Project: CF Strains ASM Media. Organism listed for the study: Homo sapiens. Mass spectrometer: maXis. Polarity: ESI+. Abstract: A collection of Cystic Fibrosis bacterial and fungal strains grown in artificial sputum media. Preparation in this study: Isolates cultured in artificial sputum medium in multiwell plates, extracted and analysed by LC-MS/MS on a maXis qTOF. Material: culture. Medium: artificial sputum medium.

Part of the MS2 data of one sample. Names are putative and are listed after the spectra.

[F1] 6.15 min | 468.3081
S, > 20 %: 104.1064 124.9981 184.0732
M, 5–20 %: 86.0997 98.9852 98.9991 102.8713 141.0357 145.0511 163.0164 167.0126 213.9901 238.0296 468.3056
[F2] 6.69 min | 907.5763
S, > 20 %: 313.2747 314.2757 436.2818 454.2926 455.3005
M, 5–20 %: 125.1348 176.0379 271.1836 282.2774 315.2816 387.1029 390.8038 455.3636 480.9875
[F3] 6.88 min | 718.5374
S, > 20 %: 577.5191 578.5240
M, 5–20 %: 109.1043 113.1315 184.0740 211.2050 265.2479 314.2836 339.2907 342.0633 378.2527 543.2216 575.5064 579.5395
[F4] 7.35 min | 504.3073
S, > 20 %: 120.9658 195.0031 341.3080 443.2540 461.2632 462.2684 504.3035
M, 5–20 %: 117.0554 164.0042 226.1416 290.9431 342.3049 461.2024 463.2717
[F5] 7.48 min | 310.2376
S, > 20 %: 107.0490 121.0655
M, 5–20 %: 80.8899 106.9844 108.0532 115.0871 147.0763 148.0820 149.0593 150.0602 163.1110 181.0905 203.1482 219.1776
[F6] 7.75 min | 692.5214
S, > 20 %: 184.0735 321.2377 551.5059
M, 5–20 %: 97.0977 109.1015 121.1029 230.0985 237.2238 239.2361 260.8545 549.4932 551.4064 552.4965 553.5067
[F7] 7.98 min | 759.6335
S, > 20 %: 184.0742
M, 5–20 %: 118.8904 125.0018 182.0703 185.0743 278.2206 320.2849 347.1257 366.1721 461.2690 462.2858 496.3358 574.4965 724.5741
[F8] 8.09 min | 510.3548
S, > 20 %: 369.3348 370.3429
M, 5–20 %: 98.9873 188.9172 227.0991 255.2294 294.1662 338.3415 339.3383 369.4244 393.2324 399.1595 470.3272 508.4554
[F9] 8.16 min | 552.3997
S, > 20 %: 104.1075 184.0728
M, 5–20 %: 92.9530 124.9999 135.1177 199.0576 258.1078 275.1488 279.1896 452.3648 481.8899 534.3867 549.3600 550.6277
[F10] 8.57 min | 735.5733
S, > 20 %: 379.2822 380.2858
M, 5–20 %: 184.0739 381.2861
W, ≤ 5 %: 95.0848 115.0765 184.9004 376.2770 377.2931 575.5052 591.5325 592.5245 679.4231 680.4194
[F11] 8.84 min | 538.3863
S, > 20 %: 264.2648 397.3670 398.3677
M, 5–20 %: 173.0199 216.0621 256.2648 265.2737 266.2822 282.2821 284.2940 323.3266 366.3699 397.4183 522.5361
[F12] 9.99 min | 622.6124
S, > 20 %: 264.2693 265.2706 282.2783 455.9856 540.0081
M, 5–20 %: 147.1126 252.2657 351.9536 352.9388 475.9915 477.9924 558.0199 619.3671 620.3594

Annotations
F1 (468.3081): Lipid: LPC 14:0 (C22H46NO7P, [M+H]+). The spectrum gives chain length, not branching or attachment site.
Peak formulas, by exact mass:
  m/z 98.9852 H4O4P+
  m/z 104.1064 C5H14NO+
  m/z 163.0164 C5H8O4P+
  m/z 184.0732 C5H15NO4P+
  m/z 468.3056 C22H47NO7P+ precursor
F2 (907.5763): Ion formula C42H89N2O14P2+; adduct and structure open.
Peak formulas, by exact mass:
  m/z 282.2774 C18H36NO+
F3 (718.5374): Ion formula C39H77NO8P+; adduct and structure open. Class: Glycerophospholipids.
Peak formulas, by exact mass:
  m/z 113.1315 C8H17+
  m/z 184.0740 C5H15NO4P+
  m/z 211.2050 C14H27O+
  m/z 314.2836 C22H36N+
  m/z 339.2907 C21H39O3+
  m/z 575.5064 C37H67O4+
  m/z 577.5191 C37H69O4+
  m/z 579.5395 C37H71O4+
F4 (504.3073): Ion formula C23H48NNaO7P+; adduct and structure open. Class: Glycerophospholipids.
Peak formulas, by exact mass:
  m/z 117.0554 C5H9O3+
  m/z 195.0031 C3H9NaO6P+
  m/z 226.1416 C10H21NNaO3+
  m/z 341.3080 C21H41O3+
  m/z 443.2540 C21H41NaO6P+ (C2H7NO lost)
  m/z 461.2632 C21H43NaO7P+ (C2H5N lost)
  m/z 504.3035 C23H48NNaO7P+ precursor
F5 (310.2376): Ion formula C18H32NO3+; adduct and structure open.
Peak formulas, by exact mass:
  m/z 107.0490 C7H7O+
  m/z 121.0655 C8H9O+
  m/z 149.0593 C9H9O2+
  m/z 163.1110 C11H15O+
F6 (692.5214): Ion formula C37H75NO8P+; adduct and structure open.
Peak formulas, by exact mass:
  m/z 109.1015 C8H13+
  m/z 184.0735 C5H15NO4P+
  m/z 239.2361 C16H31O+
  m/z 551.4064 C29H60O7P+
  m/z 551.5059 C35H67O4+
  m/z 552.4965 C34H66NO4+
F7 (759.6335): sphingomyelin; SM 38:1;O2; C43H87N2O6P; [M+H]+.
Peak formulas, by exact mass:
  m/z 574.4965 C33H69NO4P+
F8 (510.3548): Level 3: LPE 20:0 | C25H52NO7P | [M+H]+. The spectrum gives chain length, not branching or attachment site.
Peak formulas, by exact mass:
  m/z 338.3415 C22H44NO+
  m/z 369.3348 C23H45O3+
  m/z 470.3272 C22H49NO7P+ (C3H4 lost)
F9 (552.3997): Lipid: LPC 20:0 (C28H58NO7P, [M+H]+).
Peak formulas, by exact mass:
  m/z 104.1075 C5H14NO+
  m/z 124.9999 C2H6O4P+
  m/z 135.1177 C10H15+
  m/z 184.0728 C5H15NO4P+
F10 (735.5733): Ion formula C42H80NaO8+; adduct and structure open. Class: Glycerolipids.
F11 (538.3863): Lipid: LPE 22:0 (C27H56NO7P, [M+H]+). The spectrum gives chain length, not branching or attachment site.
Peak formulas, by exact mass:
  m/z 173.0199 C3H10O6P+
  m/z 216.0621 C5H15NO6P+
  m/z 256.2648 C16H34NO+
  m/z 266.2822 C18H36N+
  m/z 284.2940 C18H38NO+
  m/z 397.3670 C25H49O3+
F12 (622.6124): Fragments are those of a ceramide. Mass fits Cer 18:1;O2/22:0, C40H79NO3, as [M+H]+. Double-bond positions are not determined.
Peak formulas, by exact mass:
  m/z 264.2693 C18H34N+
  m/z 282.2783 C18H36NO+
